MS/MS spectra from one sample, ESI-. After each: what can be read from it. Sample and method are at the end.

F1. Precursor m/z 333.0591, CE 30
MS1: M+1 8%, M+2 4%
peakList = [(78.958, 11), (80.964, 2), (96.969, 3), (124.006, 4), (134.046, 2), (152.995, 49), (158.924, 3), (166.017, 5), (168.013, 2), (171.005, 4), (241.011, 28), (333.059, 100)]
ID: C9H18O11P-; most likely C9H19O11P as [M-H]-. No structure assigned. Estimated probability 0.98. Elutes at 657 s.
Fragment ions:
78.958 O3P-
96.969 H2O4P-
152.995 C3H6O5P-
171.005 C3H8O6P-
241.011 C6H10O8P-
333.059 precursor
Structure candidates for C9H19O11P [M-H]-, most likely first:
Glycerylphosphoinositol, O=P(O)(OCC(O)CO)OC1C(O)C(O)C(O)C(O)C1O 0.49
O=P(O)(OCC(O)CO)OC1OC(CO)C(O)C(O)C1O 0.07
O=P(O)(OC(CO)CO)OC1C(O)C(O)C(O)C(O)C1O (in silico) 0.03
not listed 0.41

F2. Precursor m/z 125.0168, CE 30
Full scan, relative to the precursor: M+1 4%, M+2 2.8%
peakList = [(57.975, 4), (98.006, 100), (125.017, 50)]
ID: C5H5N2S-; most likely C5H6N2S as [M-H]-. No structure assigned. Estimated probability 0.99. Elutes at 633 s.
Fragment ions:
98.006 C4H4NS-
125.017 precursor

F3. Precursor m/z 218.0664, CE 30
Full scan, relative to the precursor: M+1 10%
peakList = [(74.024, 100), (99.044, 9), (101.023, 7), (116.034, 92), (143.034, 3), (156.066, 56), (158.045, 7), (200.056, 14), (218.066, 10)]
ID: C8H12NO6-; most likely C8H13NO6 as [M-H]-. No structure assigned. Estimated probability 1.00. Elutes at 642 s.
Fragment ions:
74.024 C2H4NO2-
99.044 C5H7O2-
101.023 C4H5O3-
116.034 C4H6NO3-
156.066 C7H10NO3-
158.045 C6H8NO4-
200.056 C8H10NO5-
218.066 precursor
Structure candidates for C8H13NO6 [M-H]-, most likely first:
CC(O)(CC(=O)O)CC(=O)NCC(=O)O 0.28
not listed 0.72

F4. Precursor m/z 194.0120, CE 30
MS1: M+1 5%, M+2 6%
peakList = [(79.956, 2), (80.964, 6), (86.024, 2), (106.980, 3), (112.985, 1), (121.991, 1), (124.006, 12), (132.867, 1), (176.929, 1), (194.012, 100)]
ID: C5H8NO5S-; most likely C5H9NO5S as [M-H]-. No structure assigned. Estimated probability 0.93. Elutes at 86 s.
Fragment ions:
80.964 HO3S-
86.024 C3H4NO2-
106.980 C2H3O3S-
121.991 C2H4NO3S-
124.006 C2H6NO3S-
194.012 precursor
Structure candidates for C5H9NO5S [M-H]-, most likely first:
2-(2-oxopropanoylamino)ethanesulfonic acid, CC(=O)C(=O)NCCS(=O)(=O)O (in silico) 0.22
not listed 0.78

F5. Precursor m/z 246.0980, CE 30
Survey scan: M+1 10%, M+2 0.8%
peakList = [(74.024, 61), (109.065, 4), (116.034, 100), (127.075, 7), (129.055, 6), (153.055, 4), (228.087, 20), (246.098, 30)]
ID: C10H16NO6-; most likely C10H17NO6 as [M-H]-. No structure assigned. Estimated probability 1.00. Elutes at 628 s.
Fragment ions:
74.024 C2H4NO2-
109.065 C7H9O-
116.034 C4H6NO3-
127.075 C7H11O2-
129.055 C6H9O3-
153.055 C8H9O3-
228.087 C10H14NO5-
246.098 precursor
Structure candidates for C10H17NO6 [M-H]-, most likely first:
O=C(O)CCCCC(O)CC(=O)NCC(=O)O (in silico) 0.21
not listed 0.79

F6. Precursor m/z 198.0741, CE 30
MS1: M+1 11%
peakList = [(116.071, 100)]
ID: The ion is C7H13NNaO4-. This ion alone may not settle the call. Estimated probability 0.91. Elutes at 552 s.
Fragment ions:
116.071 C5H10NO2-

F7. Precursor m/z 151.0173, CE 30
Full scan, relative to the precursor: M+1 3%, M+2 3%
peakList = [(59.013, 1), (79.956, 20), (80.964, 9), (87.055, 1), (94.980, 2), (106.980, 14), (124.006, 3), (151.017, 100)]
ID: C3H7N2O3S-; most likely C3H8N2O3S as [M-H]-. No structure assigned. Estimated probability 0.99. Elutes at 587 s.
Fragment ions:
59.013 C2H3O2-
80.964 HO3S-
87.055 C3H7N2O-
94.980 CH3O3S-
106.980 C2H3O3S-
124.006 C2H6NO3S-
151.017 precursor
Structure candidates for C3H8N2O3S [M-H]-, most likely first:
NC=NCCS(=O)(=O)O (in silico) 0.11
C=NNCCS(=O)(=O)O (in silico) 0.10
not listed 0.79

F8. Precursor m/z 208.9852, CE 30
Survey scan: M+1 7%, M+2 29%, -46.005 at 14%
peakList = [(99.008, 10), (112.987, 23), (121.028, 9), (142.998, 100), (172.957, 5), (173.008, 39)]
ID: The ion is C6H6ClO6-. Estimated probability 1.00. Elutes at 572 s.
Fragment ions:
99.008 C4H3O3-
112.987 C4HO4-
142.998 C5H3O5-
173.008 C6H5O6-

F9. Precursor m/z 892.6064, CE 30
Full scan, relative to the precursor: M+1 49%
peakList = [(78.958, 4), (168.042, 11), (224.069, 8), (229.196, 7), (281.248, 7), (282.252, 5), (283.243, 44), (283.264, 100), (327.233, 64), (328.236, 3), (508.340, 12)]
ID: Lipid PC 40:6 (C48H84NO8P, [M+CH3COO]-); chains and positions are not fixed. Estimated probability 0.94. Elutes at 440 s.
Fragment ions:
78.958 O3P-
168.042 C4H11NO4P-
229.196 C17H25-
281.248 C18H33O2-
283.264 C18H35O2-
327.233 C22H31O2-

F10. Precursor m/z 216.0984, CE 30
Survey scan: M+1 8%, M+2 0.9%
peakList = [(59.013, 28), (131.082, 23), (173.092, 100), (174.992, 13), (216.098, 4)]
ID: Tentative: Acetylcitrulline (C8H15N3O4, [M-H]-), CC(O)=NC(CCCNC(=N)O)C(=O)O, or a close isomer. Elutes at 574 s.
Fragment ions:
131.082 C5H11N2O2-
173.092 C7H13N2O3-
216.098 precursor

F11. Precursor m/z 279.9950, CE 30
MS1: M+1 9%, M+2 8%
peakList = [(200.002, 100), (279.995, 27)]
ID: C8H10NO6S2-; most likely C8H11NO6S2 as [M-H]-. No structure assigned. Estimated probability 0.98. Elutes at 92 s.
Fragment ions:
200.002 C7H6NO4S-
279.995 precursor

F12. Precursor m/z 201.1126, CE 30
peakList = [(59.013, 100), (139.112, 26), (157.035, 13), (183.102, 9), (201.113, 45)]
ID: The ion is C10H17O4-. Estimated probability 1.00. Elutes at 489 s.
Fragment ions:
59.013 C2H3O2-
139.112 C9H15O-
183.102 C10H15O3-
201.113 precursor
Structure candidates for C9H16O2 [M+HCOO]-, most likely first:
-Nonanolactone, CCCCCC1CCC(=O)O1 0.13
2-hydroxy-2,6-dimethylhept-5-enal, CC(C)=CCCC(C)(O)C=O 0.06
Allyl hexanoate, C=CCOC(=O)CCCCC 0.04
not listed 0.77

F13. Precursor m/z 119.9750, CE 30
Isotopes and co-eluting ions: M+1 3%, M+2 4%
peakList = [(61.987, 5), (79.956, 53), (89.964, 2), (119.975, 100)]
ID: C2H2NO3S-; most likely C2H3NO3S as [M-H]-. No structure assigned. Estimated probability 0.98. Elutes at 100 s.
Fragment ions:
89.964 CNO2S-
119.975 precursor
Structure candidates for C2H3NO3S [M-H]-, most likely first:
cyanomethanesulfonic acid, N#CCS(=O)(=O)O 0.54
1H-azirine-2-sulfonic acid, O=S(=O)(O)C1=CN1 0.04
N-(oxomethylidene)methanesulfonamide, CS(=O)(=O)N=C=O 0.03
methyl azanylidynemethanesulfonate, COS(=O)(=O)C#N 0.03
not listed 0.36

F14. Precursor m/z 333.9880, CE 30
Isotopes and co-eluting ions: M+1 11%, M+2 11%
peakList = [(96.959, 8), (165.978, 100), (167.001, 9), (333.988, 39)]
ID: C11H12NO5S3-; most likely C11H13NO5S3 as [M-H]-. No structure assigned. Estimated probability 0.97. Elutes at 30 s.
Fragment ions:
96.959 HO4S-
165.978 C7H4NS2-
167.001 C4H7O5S-
333.988 precursor
Structure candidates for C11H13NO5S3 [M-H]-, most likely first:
O=S(=O)(O)OCCOCCSc1nc2ccccc2s1 (in silico) 0.11
not listed 0.89

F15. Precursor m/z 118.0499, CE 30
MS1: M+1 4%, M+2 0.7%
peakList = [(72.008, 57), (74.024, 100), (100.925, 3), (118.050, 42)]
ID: C4H9NO3, seen as [M-H]-; assigned to threonine, CC(O)C(N)C(=O)O. Class: Carboxylic acids and derivatives. Estimated probability 0.93. Elutes at 620 s.
Fragment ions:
72.008 C2H2NO2-
74.024 C2H4NO2- glycinate
118.050 precursor
Structure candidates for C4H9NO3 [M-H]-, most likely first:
threonine, CC(O)C(N)C(=O)O 0.93
not listed 0.07

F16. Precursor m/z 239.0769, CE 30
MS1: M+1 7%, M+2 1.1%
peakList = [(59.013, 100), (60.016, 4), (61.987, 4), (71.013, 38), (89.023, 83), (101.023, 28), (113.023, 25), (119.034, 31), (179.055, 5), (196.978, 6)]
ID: The ion is C8H15O8-. Estimated probability 0.99. Elutes at 555 s.
Fragment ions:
59.013 C2H3O2-
71.013 C3H3O2-
89.023 C3H5O3-
101.023 C4H5O3-
113.023 C5H5O3-
119.034 C4H7O4-
179.055 C6H11O6-

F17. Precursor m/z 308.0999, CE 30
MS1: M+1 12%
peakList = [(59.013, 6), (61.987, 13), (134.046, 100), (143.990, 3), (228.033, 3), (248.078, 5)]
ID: The ion is C12H14N5O5-. Estimated probability 0.99. Elutes at 73 s.
Fragment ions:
59.013 C2H3O2-
134.046 C5H4N5-
248.078 C10H10N5O3-

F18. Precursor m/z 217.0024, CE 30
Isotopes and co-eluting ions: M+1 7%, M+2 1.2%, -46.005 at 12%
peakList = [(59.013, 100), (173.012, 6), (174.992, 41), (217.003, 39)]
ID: The ion is C4H9O8S-. This ion alone may not settle the call. Estimated probability 0.93. Elutes at 476 s.
Fragment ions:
59.013 C2H3O2-
217.003 precursor

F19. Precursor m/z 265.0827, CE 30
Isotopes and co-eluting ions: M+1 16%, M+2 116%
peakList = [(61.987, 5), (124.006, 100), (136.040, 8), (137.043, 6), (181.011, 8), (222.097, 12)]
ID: No confident match or formula. Elutes at 618 s.

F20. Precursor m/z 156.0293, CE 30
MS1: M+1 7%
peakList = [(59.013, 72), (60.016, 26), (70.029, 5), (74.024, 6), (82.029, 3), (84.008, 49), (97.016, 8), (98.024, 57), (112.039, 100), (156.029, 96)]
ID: Tentative composition C6H6NO4-. Estimated probability 0.90. Elutes at 641 s.
Fragment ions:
59.013 C2H3O2-
70.029 C3H4NO-
74.024 C2H4NO2-
84.008 C3H2NO2-
98.024 C4H4NO2-
112.039 C5H6NO2-
156.029 precursor

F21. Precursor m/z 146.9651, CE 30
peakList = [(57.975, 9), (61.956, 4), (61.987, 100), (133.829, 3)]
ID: Not annotated. Elutes at 246 s.

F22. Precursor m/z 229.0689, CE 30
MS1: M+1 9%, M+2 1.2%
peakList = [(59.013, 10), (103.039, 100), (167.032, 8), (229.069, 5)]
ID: The ion is C8H14NaO6-. This ion alone may not settle the call. Estimated probability 0.96. Elutes at 460 s.
Fragment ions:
59.013 C2H3O2-
103.039 C4H7O3-
167.032 C6H8NaO4-
229.069 precursor

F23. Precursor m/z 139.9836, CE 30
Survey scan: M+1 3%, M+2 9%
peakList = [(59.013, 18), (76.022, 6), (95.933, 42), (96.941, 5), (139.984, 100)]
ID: C2H6NO2S2-; most likely C2H7NO2S2 as [M-H]-. No structure assigned. Estimated probability 0.99. Elutes at 539 s.
Fragment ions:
59.013 C2H3O2-
76.022 C2H6NS-
96.941 HO2S2-
139.984 precursor
Structure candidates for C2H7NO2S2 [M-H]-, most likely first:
[hydroxysulfonothioyl(methyl)amino]methane, CN(C)S(=O)(O)=S 0.48
Thiotaurine, NCCS(=O)(O)=S 0.09
not listed 0.43

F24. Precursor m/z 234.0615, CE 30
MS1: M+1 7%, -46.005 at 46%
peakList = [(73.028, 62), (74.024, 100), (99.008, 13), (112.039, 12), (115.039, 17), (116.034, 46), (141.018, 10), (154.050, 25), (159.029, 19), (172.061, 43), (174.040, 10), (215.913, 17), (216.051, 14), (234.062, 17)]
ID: The ion is C8H12NO7-. Class: Carboxylic acids and derivatives. Estimated probability 0.99. Elutes at 650 s.
Fragment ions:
73.028 C3H5O2-
74.024 C2H4NO2-
99.008 C4H3O3-
112.039 C5H6NO2-
115.039 C5H7O3-
116.034 C4H6NO3-
141.018 C6H5O4-
154.050 C7H8NO3-
159.029 C6H7O5-
172.061 C7H10NO4-
174.040 C6H8NO5-
216.051 C8H10NO6-
234.062 precursor

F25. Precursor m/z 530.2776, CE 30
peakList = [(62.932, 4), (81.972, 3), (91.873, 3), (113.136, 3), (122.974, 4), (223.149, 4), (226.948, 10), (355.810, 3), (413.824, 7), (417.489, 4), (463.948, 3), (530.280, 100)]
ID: No confident match or formula. Elutes at 207 s.

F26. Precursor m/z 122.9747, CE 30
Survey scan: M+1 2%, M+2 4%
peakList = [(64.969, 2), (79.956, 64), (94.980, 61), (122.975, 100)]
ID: C2H3O4S-; most likely C2H4O4S as [M-H]-. No structure assigned. Class: Organic sulfonic acids and derivatives. Estimated probability 1.00. Elutes at 156 s.
Fragment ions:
94.980 CH3O3S-
122.975 precursor
Structure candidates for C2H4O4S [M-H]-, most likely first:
Sulfoacetaldehyde, O=CCS(=O)(=O)O 0.39
oxirane-2-sulfonic acid, O=S(=O)(O)C1CO1 0.04
not listed 0.57

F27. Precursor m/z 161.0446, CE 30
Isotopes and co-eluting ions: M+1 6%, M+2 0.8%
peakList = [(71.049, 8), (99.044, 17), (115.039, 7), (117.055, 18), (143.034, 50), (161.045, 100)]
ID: The ion is C6H9O5-. Class: Fatty Acyls. Estimated probability 1.00. Elutes at 636 s.
Fragment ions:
71.049 C4H7O-
99.044 C5H7O2-
115.039 C5H7O3-
117.055 C5H9O3-
143.034 C6H7O4-
161.045 precursor

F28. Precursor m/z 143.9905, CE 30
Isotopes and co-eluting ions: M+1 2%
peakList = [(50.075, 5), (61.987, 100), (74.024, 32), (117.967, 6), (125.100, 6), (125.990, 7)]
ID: No confident match or formula. Elutes at 336 s.

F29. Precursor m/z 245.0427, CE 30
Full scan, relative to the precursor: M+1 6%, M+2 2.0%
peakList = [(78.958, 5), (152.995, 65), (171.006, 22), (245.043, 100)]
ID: The ion is C6H14O8P-. Estimated probability 1.00. Elutes at 597 s.
Fragment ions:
78.958 O3P-
152.995 C3H6O5P-
171.006 C3H8O6P-
245.043 precursor

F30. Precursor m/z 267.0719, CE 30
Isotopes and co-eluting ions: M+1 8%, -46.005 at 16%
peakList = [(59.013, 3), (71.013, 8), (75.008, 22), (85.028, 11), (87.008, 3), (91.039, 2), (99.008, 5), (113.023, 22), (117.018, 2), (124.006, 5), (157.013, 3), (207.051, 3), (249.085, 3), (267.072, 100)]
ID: The ion is C9H15O9-. Estimated probability 1.00. Elutes at 617 s.
Fragment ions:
59.013 C2H3O2-
71.013 C3H3O2-
75.008 C2H3O3-
85.028 C4H5O2-
87.008 C3H3O3-
91.039 C3H7O3-
99.008 C4H3O3-
113.023 C5H5O3-
117.018 C4H5O4-
157.013 C6H5O5-
207.051 C7H11O7-
267.072 precursor

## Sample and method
Sample origin: Mus musculus
Instrument: Thermo Q Exactive HF-X Orbitrap
Genotype: hepatic Pptc7 knockout
Method: HILIC negative mode
Extract: acetonitrile/methanol/water 4/4/2
Treatment: fasting 18 h
Material: Liver
Data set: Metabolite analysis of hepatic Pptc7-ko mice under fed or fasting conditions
